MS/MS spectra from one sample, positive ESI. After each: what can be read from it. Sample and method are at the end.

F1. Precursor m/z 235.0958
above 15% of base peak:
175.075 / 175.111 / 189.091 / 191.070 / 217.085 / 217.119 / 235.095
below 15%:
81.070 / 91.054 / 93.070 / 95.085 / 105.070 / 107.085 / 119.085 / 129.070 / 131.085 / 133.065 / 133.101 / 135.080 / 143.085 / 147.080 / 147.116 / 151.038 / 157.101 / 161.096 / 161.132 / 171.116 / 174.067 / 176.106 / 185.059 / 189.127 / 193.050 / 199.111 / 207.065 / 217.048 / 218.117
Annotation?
Ion formula C13H15O4+; adduct and structure open. Confidence 1.00. Retention 197 s.
Fragment ions: 235.095 = C13H15O4+ (precursor); 217.085 = C13H13O3+; 207.065 = C11H11O4+; 193.050 = C10H9O4+; 191.070 = C11H11O3+; 189.091 = C12H13O2+; 185.059 = C12H9O2+; 175.075 = C11H11O2+; 174.067 = C11H10O2+•; 161.096 = C11H13O+; 157.101 = C12H13+; 151.038 = C8H7O3+; 147.116 = C11H15+; 147.080 = C10H11O+; 143.085 = C11H11+; 135.080 = C9H11O+; 133.101 = C10H13+; 133.065 = C9H9O+; 131.085 = C10H11+; 129.070 = C10H9+; 119.085 = C9H11+; 107.085 = C8H11+; 105.070 = C8H9+; 95.085 = C7H11+; 93.070 = C7H9+; 91.054 = C7H7+; 81.070 = C6H9+

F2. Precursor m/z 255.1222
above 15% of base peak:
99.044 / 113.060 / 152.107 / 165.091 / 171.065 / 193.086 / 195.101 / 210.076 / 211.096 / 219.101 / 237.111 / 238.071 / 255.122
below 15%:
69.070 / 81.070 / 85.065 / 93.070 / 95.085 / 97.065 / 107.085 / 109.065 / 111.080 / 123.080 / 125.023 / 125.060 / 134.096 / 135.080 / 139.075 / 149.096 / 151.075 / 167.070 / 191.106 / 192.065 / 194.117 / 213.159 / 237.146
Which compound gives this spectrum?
Likely formula C13H18O5 ([M+H]+, ion C13H19O5+). Confidence 0.93. Retention 197 s.
Fragment ions: 255.122 = C13H19O5+ (precursor); 237.111 = C13H17O4+; 219.101 = C13H15O3+; 211.096 = C11H15O4+; 195.101 = C11H15O3+; 193.086 = C11H13O3+; 191.106 = C12H15O2+; 171.065 = C8H11O4+; 167.070 = C9H11O3+; 165.091 = C10H13O2+; 151.075 = C9H11O2+; 149.096 = C10H13O+; 139.075 = C8H11O2+; 135.080 = C9H11O+; 125.060 = C7H9O2+; 125.023 = C6H5O3+; 123.080 = C8H11O+; 113.060 = C6H9O2+; 111.080 = C7H11O+; 109.065 = C7H9O+; 107.085 = C8H11+; 99.044 = C5H7O2+; 97.065 = C6H9O+; 95.085 = C7H11+; 93.070 = C7H9+; 85.065 = C5H9O+; 81.070 = C6H9+; 69.070 = C5H9+

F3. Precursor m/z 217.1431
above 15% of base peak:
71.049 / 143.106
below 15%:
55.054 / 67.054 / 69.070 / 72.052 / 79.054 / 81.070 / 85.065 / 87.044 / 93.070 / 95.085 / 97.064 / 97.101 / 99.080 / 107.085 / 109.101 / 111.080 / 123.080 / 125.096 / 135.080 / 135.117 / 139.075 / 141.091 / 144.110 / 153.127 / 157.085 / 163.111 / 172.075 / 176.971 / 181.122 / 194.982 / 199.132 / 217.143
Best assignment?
Likely formula C11H20O4 ([M+H]+, ion C11H21O4+). Confidence 0.93. Retention 198 s.
Fragment ions: 217.143 = C11H21O4+ (precursor); 199.132 = C11H19O3+; 181.122 = C11H17O2+; 153.127 = C10H17O+; 143.106 = C8H15O2+; 141.091 = C8H13O2+; 125.096 = C8H13O+; 107.085 = C8H11+; 95.085 = C7H11+; 87.044 = C4H7O2+; 81.070 = C6H9+; 71.049 = C4H7O+

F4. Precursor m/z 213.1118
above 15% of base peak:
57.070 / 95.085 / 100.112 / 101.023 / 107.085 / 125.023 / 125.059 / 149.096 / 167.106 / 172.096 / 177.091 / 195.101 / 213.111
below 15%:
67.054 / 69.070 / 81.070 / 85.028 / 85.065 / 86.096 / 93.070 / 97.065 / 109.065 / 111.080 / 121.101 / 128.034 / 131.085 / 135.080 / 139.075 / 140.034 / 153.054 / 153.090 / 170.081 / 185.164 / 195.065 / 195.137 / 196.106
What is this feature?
Likely formula C11H16O4 ([M+H]+, ion C11H17O4+). Confidence 0.97. Retention 198 s.
Fragment ions: 213.111 = C11H17O4+ (precursor); 195.101 = C11H15O3+; 177.091 = C11H13O2+; 167.106 = C10H15O2+; 153.090 = C9H13O2+; 153.054 = C8H9O3+; 149.096 = C10H13O+; 139.075 = C8H11O2+; 135.080 = C9H11O+; 131.085 = C10H11+; 125.059 = C7H9O2+; 125.023 = C6H5O3+; 111.080 = C7H11O+; 109.065 = C7H9O+; 107.085 = C8H11+; 101.023 = C4H5O3+; 97.065 = C6H9O+; 95.085 = C7H11+; 93.070 = C7H9+; 85.065 = C5H9O+; 85.028 = C4H5O2+; 81.070 = C6H9+; 69.070 = C5H9+; 67.054 = C5H7+; 57.070 = C4H9+

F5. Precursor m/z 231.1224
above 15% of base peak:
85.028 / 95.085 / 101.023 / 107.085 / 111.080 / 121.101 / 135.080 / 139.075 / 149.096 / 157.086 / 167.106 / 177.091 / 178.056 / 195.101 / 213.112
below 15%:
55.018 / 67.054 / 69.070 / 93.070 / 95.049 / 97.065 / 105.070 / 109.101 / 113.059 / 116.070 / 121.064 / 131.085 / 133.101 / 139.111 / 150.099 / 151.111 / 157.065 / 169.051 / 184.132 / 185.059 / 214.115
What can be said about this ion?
Likely formula C11H18O5 ([M+H]+, ion C11H19O5+). Confidence 0.81. Retention 201 s.
Fragment ions: 213.112 = C11H17O4+; 195.101 = C11H15O3+; 177.091 = C11H13O2+; 167.106 = C10H15O2+; 157.086 = C8H13O3+; 151.111 = C10H15O+; 149.096 = C10H13O+; 139.111 = C9H15O+; 139.075 = C8H11O2+; 135.080 = C9H11O+; 133.101 = C10H13+; 131.085 = C10H11+; 121.064 = C8H9O+; 113.059 = C6H9O2+; 111.080 = C7H11O+; 109.101 = C8H13+; 107.085 = C8H11+; 105.070 = C8H9+; 101.023 = C4H5O3+; 97.065 = C6H9O+; 95.085 = C7H11+; 95.049 = C6H7O+; 93.070 = C7H9+; 85.028 = C4H5O2+; 69.070 = C5H9+; 67.054 = C5H7+; 55.018 = C3H3O+

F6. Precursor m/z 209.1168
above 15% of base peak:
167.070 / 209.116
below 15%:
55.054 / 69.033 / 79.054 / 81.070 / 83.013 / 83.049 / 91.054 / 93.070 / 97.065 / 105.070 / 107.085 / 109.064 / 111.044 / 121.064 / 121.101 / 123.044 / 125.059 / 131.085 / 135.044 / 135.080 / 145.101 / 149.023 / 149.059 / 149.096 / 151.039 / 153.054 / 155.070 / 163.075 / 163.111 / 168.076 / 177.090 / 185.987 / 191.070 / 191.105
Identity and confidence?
Ion formula C12H17O3+; adduct and structure open. Confidence 1.00. Retention 203 s.
Fragment ions: 209.116 = C12H17O3+ (precursor); 191.105 = C12H15O2+; 177.090 = C11H13O2+; 167.070 = C9H11O3+; 163.111 = C11H15O+; 163.075 = C10H11O2+; 155.070 = C8H11O3+; 153.054 = C8H9O3+; 151.039 = C8H7O3+; 149.096 = C10H13O+; 149.059 = C9H9O2+; 135.080 = C9H11O+; 131.085 = C10H11+; 121.064 = C8H9O+; 111.044 = C6H7O2+; 107.085 = C8H11+; 105.070 = C8H9+; 97.065 = C6H9O+; 93.070 = C7H9+; 83.013 = C4H3O2+; 69.033 = C4H5O+; 55.054 = C4H7+

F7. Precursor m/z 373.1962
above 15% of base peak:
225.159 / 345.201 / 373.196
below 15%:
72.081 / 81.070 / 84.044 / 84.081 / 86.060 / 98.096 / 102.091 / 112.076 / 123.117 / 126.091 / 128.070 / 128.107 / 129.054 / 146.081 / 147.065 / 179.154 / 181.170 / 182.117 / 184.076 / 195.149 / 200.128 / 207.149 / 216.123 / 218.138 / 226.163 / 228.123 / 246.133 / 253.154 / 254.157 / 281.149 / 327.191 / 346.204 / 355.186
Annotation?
Likely formula C17H28N2O7 ([M+H]+, ion C17H29N2O7+). Confidence 0.84. Retention 206 s.
Fragment ions: 373.196 = C17H29N2O7+ (precursor); 355.186 = C17H27N2O6+; 345.201 = C16H29N2O6+; 327.191 = C16H27N2O5+; 253.154 = C13H21N2O3+; 246.133 = C11H20NO5+; 228.123 = C11H18NO4+; 225.159 = C12H21N2O2+; 218.138 = C10H20NO4+; 207.149 = C12H19N2O+; 200.128 = C10H18NO3+; 181.170 = C11H21N2+; 179.154 = C11H19N2+; 147.065 = C6H11O4+; 146.081 = C6H12NO3+; 129.054 = C6H9O3+; 128.107 = C7H14NO+; 128.070 = C6H10NO2+; 126.091 = C7H12NO+; 112.076 = C6H10NO+; 102.091 = C5H12NO+; 98.096 = C6H12N+; 86.060 = C4H8NO+; 84.081 = C5H10N+; 84.044 = C4H6NO+; 72.081 = C4H10N+

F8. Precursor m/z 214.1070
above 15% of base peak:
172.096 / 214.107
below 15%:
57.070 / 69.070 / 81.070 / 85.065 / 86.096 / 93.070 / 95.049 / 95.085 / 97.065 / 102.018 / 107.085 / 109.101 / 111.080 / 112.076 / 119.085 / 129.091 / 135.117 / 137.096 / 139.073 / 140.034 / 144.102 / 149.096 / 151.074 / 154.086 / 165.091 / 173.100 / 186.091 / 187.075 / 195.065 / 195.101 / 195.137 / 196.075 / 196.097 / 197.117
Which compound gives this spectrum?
Ion formula C10H16NO4+; adduct and structure open. Confidence 1.00. Retention 209 s.
Fragment ions: 214.107 = C10H16NO4+ (precursor); 196.097 = C10H14NO3+; 172.096 = C8H14NO3+; 137.096 = C9H13O+; 86.096 = C5H12N+; 85.065 = C5H9O+; 57.070 = C4H9+

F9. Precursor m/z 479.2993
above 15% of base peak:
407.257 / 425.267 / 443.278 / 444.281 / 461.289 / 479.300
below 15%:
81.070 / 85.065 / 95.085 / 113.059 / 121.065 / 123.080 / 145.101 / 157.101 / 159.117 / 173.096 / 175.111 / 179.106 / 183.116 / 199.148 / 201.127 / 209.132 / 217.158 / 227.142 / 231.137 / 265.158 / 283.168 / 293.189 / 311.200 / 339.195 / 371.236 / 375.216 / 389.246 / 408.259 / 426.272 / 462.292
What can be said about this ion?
Ion formula C27H43O7+; adduct and structure open. Confidence 1.00. Retention 210 s.
Fragment ions: 479.300 = C27H43O7+ (precursor); 461.289 = C27H41O6+; 443.278 = C27H39O5+; 425.267 = C27H37O4+; 407.257 = C27H35O3+; 389.246 = C27H33O2+; 375.216 = C22H31O5+; 227.142 = C16H19O+; 217.158 = C15H21O+; 201.127 = C14H17O+; 199.148 = C15H19+; 183.116 = C14H15+; 179.106 = C11H15O2+; 175.111 = C12H15O+; 159.117 = C12H15+; 157.101 = C12H13+; 145.101 = C11H13+; 123.080 = C8H11O+; 121.065 = C8H9O+; 113.059 = C6H9O2+; 95.085 = C7H11+; 85.065 = C5H9O+; 81.070 = C6H9+

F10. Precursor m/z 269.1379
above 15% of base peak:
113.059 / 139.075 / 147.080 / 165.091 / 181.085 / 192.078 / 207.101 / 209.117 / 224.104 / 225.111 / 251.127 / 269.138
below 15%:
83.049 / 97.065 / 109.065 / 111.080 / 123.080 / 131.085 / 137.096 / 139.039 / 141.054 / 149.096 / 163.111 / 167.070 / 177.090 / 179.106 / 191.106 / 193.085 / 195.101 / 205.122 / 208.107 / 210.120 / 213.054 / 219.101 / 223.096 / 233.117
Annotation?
Ion formula C14H21O5+; adduct and structure open. May be an in-source fragment. Confidence 1.00. Retention 215 s.
Fragment ions: 269.138 = C14H21O5+ (precursor); 251.127 = C14H19O4+; 233.117 = C14H17O3+; 225.111 = C12H17O4+; 224.104 = C12H16O4+•; 223.096 = C12H15O4+; 219.101 = C13H15O3+; 209.117 = C12H17O3+; 207.101 = C12H15O3+; 205.122 = C13H17O2+; 195.101 = C11H15O3+; 193.085 = C11H13O3+; 192.078 = C11H12O3+•; 191.106 = C12H15O2+; 181.085 = C10H13O3+; 179.106 = C11H15O2+; 177.090 = C11H13O2+; 167.070 = C9H11O3+; 165.091 = C10H13O2+; 163.111 = C11H15O+; 149.096 = C10H13O+; 147.080 = C10H11O+; 141.054 = C7H9O3+; 139.075 = C8H11O2+; 139.039 = C7H7O3+; 137.096 = C9H13O+; 131.085 = C10H11+; 123.080 = C8H11O+; 113.059 = C6H9O2+; 111.080 = C7H11O+; 109.065 = C7H9O+; 97.065 = C6H9O+; 83.049 = C5H7O+

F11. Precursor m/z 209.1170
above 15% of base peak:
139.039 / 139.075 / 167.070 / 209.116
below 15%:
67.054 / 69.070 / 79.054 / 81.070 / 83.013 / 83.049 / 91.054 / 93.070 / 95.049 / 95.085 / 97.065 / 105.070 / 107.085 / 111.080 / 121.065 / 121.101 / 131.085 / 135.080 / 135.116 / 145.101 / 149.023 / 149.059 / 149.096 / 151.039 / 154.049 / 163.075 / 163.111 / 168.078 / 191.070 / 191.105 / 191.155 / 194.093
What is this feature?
Ion formula C12H17O3+; adduct and structure open. Likely class: Pyrans. May be an in-source fragment. Confidence 1.00. Retention 215 s.
Fragment ions: 209.116 = C12H17O3+ (precursor); 194.093 = C11H14O3+•; 191.105 = C12H15O2+; 168.078 = C9H12O3+•; 167.070 = C9H11O3+; 163.111 = C11H15O+; 163.075 = C10H11O2+; 151.039 = C8H7O3+; 149.096 = C10H13O+; 149.059 = C9H9O2+; 145.101 = C11H13+; 139.075 = C8H11O2+; 139.039 = C7H7O3+; 135.116 = C10H15+; 135.080 = C9H11O+; 131.085 = C10H11+; 121.065 = C8H9O+; 111.080 = C7H11O+; 107.085 = C8H11+; 105.070 = C8H9+; 97.065 = C6H9O+; 95.085 = C7H11+; 95.049 = C6H7O+; 93.070 = C7H9+; 91.054 = C7H7+; 83.049 = C5H7O+; 83.013 = C4H3O2+; 81.070 = C6H9+; 79.054 = C6H7+; 69.070 = C5H9+; 67.054 = C5H7+

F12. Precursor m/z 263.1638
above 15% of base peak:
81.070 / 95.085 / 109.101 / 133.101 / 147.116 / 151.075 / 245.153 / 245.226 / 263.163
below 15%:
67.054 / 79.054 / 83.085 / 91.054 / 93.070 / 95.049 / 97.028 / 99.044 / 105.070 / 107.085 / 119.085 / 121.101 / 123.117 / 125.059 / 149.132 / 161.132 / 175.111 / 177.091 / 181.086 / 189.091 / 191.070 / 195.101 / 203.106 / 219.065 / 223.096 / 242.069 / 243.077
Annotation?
Ion formula C16H23O3+; adduct and structure open. Confidence 1.00. Retention 218 s.
Fragment ions: 263.163 = C16H23O3+ (precursor); 245.153 = C16H21O2+; 203.106 = C13H15O2+; 195.101 = C11H15O3+; 191.070 = C11H11O3+; 189.091 = C12H13O2+; 181.086 = C10H13O3+; 177.091 = C11H13O2+; 175.111 = C12H15O+; 161.132 = C12H17+; 151.075 = C9H11O2+; 149.132 = C11H17+; 147.116 = C11H15+; 133.101 = C10H13+; 125.059 = C7H9O2+; 123.117 = C9H15+; 119.085 = C9H11+; 109.101 = C8H13+; 107.085 = C8H11+; 105.070 = C8H9+; 99.044 = C5H7O2+; 97.028 = C5H5O2+; 95.085 = C7H11+; 95.049 = C6H7O+; 93.070 = C7H9+; 91.054 = C7H7+; 83.085 = C6H11+; 81.070 = C6H9+; 79.054 = C6H7+; 67.054 = C5H7+
Chance of each structure for C16H24O4 [M+H-H2O]+: CC1CCCC=CC2CC(O)CC2C(O)C=CC(=O)O1 0.28; other 0.72

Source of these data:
Species: Alternaria
Instrument: Q Exactive
Study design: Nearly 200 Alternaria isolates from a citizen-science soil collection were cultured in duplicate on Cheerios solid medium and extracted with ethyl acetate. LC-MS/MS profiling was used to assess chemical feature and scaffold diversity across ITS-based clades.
Material: fungal culture extract
Extract: ethyl acetate
Method: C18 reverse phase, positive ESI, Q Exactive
Time: 3 weeks
Dataset: Chemical and Genetic Fungal Diversity
